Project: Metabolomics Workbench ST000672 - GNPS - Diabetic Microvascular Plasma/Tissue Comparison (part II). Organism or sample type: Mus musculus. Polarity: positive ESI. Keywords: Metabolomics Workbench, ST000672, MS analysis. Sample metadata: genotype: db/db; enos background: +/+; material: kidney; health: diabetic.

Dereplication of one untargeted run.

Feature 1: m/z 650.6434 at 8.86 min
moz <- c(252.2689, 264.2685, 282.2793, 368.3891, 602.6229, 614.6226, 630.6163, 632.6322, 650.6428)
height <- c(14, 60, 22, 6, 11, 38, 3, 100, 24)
Level 3: Cer 18:1;O2/24:0 | C42H83NO3 | [M+H]+.
Fragment ions: m/z 650.6428 C42H84NO3+ precursor; m/z 632.6322 C42H82NO2+ loss of H2O; m/z 614.6226 C42H80NO+ loss of 2 H2O; m/z 602.6229 C41H80NO+ loss of CH4O2; m/z 368.3891 C24H50NO+; m/z 282.2793 C18H36NO+; m/z 264.2685 C18H34N+; m/z 252.2689 C17H34N+

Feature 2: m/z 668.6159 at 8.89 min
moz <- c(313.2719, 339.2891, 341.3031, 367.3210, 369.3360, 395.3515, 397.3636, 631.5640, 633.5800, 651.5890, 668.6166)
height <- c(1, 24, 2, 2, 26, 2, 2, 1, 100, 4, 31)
diacylglycerol; DG 18:1_20:0; C41H78O5; [M+NH4]+. Double-bond positions are not determined.
Fragment ions: m/z 668.6166 C41H82NO5+ precursor; m/z 633.5800 C41H77O4+ loss of H2O + NH3; m/z 369.3360 C23H45O3+; m/z 339.2891 C21H39O3+

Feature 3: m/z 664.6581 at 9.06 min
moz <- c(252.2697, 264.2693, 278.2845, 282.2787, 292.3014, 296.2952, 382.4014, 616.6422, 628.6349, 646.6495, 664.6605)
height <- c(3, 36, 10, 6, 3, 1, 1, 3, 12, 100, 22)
[M+H]+ of Cer 18:1;O2/25:0, C43H85NO3 (rule-based lipid annotation).
Fragment ions: m/z 664.6605 C43H86NO3+ precursor; m/z 646.6495 C43H84NO2+ loss of H2O; m/z 282.2787 C18H36NO+; m/z 278.2845 C19H36N+; m/z 264.2693 C18H34N+

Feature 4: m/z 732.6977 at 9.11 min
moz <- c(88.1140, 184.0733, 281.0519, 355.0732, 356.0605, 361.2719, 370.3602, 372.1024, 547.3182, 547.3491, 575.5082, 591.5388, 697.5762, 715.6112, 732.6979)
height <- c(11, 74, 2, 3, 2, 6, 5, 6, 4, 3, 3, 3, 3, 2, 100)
No confident match or formula.

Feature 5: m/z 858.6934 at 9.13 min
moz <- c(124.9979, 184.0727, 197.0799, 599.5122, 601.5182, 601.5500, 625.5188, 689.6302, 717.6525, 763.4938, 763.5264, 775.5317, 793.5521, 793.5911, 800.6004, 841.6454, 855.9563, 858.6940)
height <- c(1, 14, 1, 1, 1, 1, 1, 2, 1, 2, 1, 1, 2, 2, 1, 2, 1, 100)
phosphatidylcholine; PC 41:1; C49H96NO8P; [M+H]+.
Fragment ions: m/z 858.6940 C49H97NO8P+ precursor; m/z 717.6525 C43H90O5P+; m/z 625.5188 C34H74O7P+; m/z 184.0727 C5H15NO4P+

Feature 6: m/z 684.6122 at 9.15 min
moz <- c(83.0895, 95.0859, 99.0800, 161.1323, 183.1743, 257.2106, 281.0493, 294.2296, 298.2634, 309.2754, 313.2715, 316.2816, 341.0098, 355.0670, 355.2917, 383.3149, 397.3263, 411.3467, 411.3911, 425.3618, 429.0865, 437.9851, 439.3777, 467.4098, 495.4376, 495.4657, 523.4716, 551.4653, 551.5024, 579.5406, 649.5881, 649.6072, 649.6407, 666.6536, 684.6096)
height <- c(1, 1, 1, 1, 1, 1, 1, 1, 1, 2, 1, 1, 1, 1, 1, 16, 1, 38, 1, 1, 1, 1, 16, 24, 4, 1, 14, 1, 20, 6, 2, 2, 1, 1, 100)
Lipid: TG 38:0 (C41H78O6, [M+NH4]+).
Fragment ions: m/z 684.6096 C41H82NO6+ precursor; m/z 579.5406 C40H69NO+•; m/z 551.5024 C35H67O4+; m/z 523.4716 C33H63O4+; m/z 467.4098 C29H55O4+; m/z 439.3777 C27H51O4+; m/z 411.3467 C25H47O4+; m/z 383.3149 C23H43O4+

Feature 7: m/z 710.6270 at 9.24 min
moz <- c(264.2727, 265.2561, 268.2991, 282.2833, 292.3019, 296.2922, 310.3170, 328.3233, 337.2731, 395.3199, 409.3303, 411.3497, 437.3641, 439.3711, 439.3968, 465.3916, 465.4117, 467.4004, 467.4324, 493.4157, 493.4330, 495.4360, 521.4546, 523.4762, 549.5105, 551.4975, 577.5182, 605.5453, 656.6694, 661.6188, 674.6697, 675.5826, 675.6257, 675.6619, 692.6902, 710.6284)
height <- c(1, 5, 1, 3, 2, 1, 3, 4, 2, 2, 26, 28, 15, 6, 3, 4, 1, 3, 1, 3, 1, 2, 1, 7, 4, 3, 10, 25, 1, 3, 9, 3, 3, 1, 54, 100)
triacylglycerol; TG 40:1; C43H80O6; [M+NH4]+.
Fragment ions: m/z 710.6284 C43H84NO6+ precursor; m/z 577.5182 C37H69O4+; m/z 523.4762 C33H63O4+; m/z 437.3641 C27H49O4+; m/z 411.3497 C25H47O4+; m/z 409.3303 C25H45O4+; m/z 328.3233 C20H42NO2+

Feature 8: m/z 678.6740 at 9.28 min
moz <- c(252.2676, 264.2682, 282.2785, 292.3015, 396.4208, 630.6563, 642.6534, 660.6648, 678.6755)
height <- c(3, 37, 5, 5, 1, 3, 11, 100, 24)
ceramide; Cer 18:1;O2/26:0; C44H87NO3; [M+H]+.
Fragment ions: m/z 678.6755 C44H88NO3+ precursor; m/z 660.6648 C44H86NO2+ loss of H2O; m/z 642.6534 C44H84NO+ loss of 2 H2O; m/z 292.3015 C20H38N+; m/z 282.2785 C18H36NO+; m/z 264.2682 C18H34N+

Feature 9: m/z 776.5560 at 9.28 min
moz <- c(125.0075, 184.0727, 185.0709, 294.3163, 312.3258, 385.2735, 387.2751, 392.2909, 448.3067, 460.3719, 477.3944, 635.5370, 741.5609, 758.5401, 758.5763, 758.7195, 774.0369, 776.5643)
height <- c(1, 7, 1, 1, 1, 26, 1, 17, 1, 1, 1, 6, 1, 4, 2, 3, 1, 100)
Ion formula C45H79NO7P+; adduct and structure open. Likely class: Glycerophospholipids.
Fragment ions: m/z 776.5643 C45H79NO7P+ precursor; m/z 392.2909 C24H40O4+•; m/z 312.3258 C20H42NO+; m/z 294.3163 C20H40N+; m/z 184.0727 C5H15NO4P+

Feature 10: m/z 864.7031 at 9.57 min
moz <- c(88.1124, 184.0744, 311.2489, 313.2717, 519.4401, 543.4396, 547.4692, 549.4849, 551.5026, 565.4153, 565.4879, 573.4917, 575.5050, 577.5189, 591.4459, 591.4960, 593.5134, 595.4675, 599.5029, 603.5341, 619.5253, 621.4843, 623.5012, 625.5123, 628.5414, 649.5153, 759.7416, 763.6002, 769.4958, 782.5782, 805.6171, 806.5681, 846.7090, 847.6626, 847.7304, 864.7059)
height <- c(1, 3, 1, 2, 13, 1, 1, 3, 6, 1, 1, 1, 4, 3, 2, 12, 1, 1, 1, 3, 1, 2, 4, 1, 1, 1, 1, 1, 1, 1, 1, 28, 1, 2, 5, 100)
[M+NH4]+ of TG 52:8, C55H90O6 (rule-based lipid annotation).
Fragment ions: m/z 864.7059 C55H94NO6+ precursor; m/z 603.5341 C39H71O4+; m/z 591.4459 C39H59O4+; m/z 577.5189 C37H69O4+; m/z 575.5050 C37H67O4+; m/z 551.5026 C35H67O4+; m/z 519.4401 C33H59O4+

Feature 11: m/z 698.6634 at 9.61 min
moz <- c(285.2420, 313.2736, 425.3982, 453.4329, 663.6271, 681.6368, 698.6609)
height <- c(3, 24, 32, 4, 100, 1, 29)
DG 16:0_24:0, C43H84O5, [M+NH4]+; diacylglycerol by its class-specific fragments.
Fragment ions: m/z 698.6609 C43H88NO5+ precursor; m/z 663.6271 C43H83O4+ loss of H2O + NH3; m/z 453.4329 C29H57O3+; m/z 425.3982 C27H53O3+; m/z 313.2736 C19H37O3+

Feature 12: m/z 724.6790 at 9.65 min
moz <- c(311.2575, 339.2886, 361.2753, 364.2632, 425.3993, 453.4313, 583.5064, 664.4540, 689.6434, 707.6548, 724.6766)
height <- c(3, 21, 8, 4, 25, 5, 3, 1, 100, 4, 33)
Fragments are those of a diacylglycerol. Mass fits DG 18:1_24:0, C45H86O5, as [M+NH4]+.
Fragment ions: m/z 724.6766 C45H90NO5+ precursor; m/z 707.6548 C45H87O5+ loss of NH3; m/z 689.6434 C45H85O4+ loss of H2O + NH3; m/z 453.4313 C29H57O3+; m/z 425.3993 C27H53O3+; m/z 361.2753 C23H37O3+; m/z 339.2886 C21H39O3+

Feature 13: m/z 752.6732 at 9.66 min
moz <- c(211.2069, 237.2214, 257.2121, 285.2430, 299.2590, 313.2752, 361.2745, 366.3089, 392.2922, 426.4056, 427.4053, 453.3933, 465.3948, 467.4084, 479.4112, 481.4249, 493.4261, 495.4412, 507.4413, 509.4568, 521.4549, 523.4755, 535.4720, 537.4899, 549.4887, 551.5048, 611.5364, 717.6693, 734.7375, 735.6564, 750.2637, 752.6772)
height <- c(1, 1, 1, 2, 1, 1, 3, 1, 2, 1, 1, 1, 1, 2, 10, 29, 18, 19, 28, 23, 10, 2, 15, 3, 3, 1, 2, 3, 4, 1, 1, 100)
[M+NH4]+ of TG 43:1, C46H86O6 (rule-based lipid annotation).
Fragment ions: m/z 752.6772 C46H90NO6+ precursor; m/z 717.6693 C46H87NO4+•; m/z 549.4887 C35H65O4+; m/z 537.4899 C34H65O4+; m/z 535.4720 C34H63O4+; m/z 523.4755 C33H63O4+; m/z 521.4549 C33H61O4+; m/z 509.4568 C32H61O4+; m/z 507.4413 C32H59O4+; m/z 495.4412 C31H59O4+; m/z 493.4261 C31H57O4+; m/z 481.4249 C30H57O4+; m/z 479.4112 C30H55O4+; m/z 467.4084 C29H55O4+; m/z 361.2745 C23H37O3+; m/z 299.2590 C18H35O3+; m/z 285.2430 C17H33O3+

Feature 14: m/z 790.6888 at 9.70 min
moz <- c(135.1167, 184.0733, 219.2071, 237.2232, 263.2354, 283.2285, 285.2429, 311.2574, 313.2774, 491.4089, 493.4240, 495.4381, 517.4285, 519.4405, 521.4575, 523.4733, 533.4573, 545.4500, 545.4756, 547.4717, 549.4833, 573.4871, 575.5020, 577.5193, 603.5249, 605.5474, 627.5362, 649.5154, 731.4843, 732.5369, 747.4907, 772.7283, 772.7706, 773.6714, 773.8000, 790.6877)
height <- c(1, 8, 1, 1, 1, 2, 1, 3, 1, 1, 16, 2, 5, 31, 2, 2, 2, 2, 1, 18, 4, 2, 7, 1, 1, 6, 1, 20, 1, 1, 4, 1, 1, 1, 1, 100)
Level 3: TG 46:3 | C49H88O6 | [M+NH4]+.
Fragment ions: m/z 790.6877 C49H92NO6+ precursor; m/z 773.6714 C49H89O6+ loss of NH3; m/z 575.5020 C37H67O4+; m/z 573.4871 C37H65O4+; m/z 547.4717 C35H63O4+; m/z 533.4573 C34H61O4+; m/z 523.4733 C33H63O4+; m/z 521.4575 C33H61O4+; m/z 519.4405 C33H59O4+; m/z 517.4285 C33H57O4+; m/z 493.4240 C31H57O4+; m/z 311.2574 C19H35O3+; m/z 283.2285 C17H31O3+

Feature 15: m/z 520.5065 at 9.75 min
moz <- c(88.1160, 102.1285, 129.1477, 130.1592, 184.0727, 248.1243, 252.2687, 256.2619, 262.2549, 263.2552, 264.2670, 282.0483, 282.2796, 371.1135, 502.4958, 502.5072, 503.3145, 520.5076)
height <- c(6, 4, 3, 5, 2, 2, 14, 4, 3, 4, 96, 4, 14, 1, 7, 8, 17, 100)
Precursor ion composition C34H66NO2+; no structure assigned.
Fragment ions: m/z 520.5076 C34H66NO2+ precursor; m/z 282.2796 C18H36NO+; m/z 252.2687 C17H34N+; m/z 130.1592 C8H20N+; m/z 102.1285 C6H16N+

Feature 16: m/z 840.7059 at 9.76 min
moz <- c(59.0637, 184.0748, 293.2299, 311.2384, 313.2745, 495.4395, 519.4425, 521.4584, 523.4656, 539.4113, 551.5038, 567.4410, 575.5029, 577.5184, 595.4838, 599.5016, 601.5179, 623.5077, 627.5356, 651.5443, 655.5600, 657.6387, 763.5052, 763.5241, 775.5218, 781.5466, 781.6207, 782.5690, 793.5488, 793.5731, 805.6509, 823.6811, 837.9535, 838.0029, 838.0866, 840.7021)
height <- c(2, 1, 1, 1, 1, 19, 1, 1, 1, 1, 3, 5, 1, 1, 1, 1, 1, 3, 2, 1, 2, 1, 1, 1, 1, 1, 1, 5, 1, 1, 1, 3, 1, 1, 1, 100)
Level 3: TG 50:6 | C53H90O6 | [M+NH4]+.
Fragment ions: m/z 840.7021 C53H94NO6+ precursor; m/z 823.6811 C53H91O6+ loss of NH3; m/z 627.5356 C41H71O4+; m/z 623.5077 C41H67O4+; m/z 601.5179 C39H69O4+; m/z 599.5016 C39H67O4+; m/z 577.5184 C37H69O4+; m/z 575.5029 C37H67O4+; m/z 567.4410 C37H59O4+; m/z 551.5038 C35H67O4+; m/z 539.4113 C35H55O4+; m/z 521.4584 C33H61O4+; m/z 519.4425 C33H59O4+; m/z 495.4395 C31H59O4+; m/z 313.2745 C19H37O3+; m/z 311.2384 C22H31O+

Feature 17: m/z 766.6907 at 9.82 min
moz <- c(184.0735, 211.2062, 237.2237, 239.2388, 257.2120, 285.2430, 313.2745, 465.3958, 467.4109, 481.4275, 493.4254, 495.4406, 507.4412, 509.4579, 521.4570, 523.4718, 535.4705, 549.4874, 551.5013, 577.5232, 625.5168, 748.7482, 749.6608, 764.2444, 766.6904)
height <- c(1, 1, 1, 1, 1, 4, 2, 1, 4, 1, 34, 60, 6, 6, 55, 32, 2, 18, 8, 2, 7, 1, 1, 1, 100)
[M+NH4]+ of TG 44:1, C47H88O6 (rule-based lipid annotation). Sum composition; the individual chains are not resolved.
Fragment ions: m/z 766.6904 C47H92NO6+ precursor; m/z 549.4874 C35H65O4+; m/z 523.4718 C33H63O4+; m/z 521.4570 C33H61O4+; m/z 509.4579 C32H61O4+; m/z 507.4412 C32H59O4+; m/z 495.4406 C31H59O4+; m/z 493.4254 C31H57O4+; m/z 467.4109 C29H55O4+; m/z 313.2745 C19H37O3+; m/z 285.2430 C17H33O3+

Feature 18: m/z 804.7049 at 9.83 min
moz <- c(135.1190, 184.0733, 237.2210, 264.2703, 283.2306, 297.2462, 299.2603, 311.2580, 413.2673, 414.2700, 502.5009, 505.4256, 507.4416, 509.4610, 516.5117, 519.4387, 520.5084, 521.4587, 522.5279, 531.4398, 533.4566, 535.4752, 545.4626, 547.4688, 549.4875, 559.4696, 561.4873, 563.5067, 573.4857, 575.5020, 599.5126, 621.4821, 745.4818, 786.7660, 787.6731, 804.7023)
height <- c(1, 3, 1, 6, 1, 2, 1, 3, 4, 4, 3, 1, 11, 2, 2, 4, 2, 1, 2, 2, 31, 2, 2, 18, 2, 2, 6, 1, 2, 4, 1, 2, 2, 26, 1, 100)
triacylglycerol; TG 47:3; C50H90O6; [M+NH4]+.
Fragment ions: m/z 804.7023 C50H94NO6+ precursor; m/z 575.5020 C37H67O4+; m/z 561.4873 C36H65O4+; m/z 549.4875 C35H65O4+; m/z 535.4752 C34H63O4+; m/z 533.4566 C34H61O4+; m/z 531.4398 C34H59O4+; m/z 522.5279 C34H68NO2+; m/z 520.5084 C34H66NO2+; m/z 509.4610 C32H61O4+; m/z 507.4416 C32H59O4+; m/z 505.4256 C32H57O4+; m/z 502.5009 C34H64NO+; m/z 413.2673 C26H37O4+; m/z 311.2580 C19H35O3+; m/z 264.2703 C18H34N+
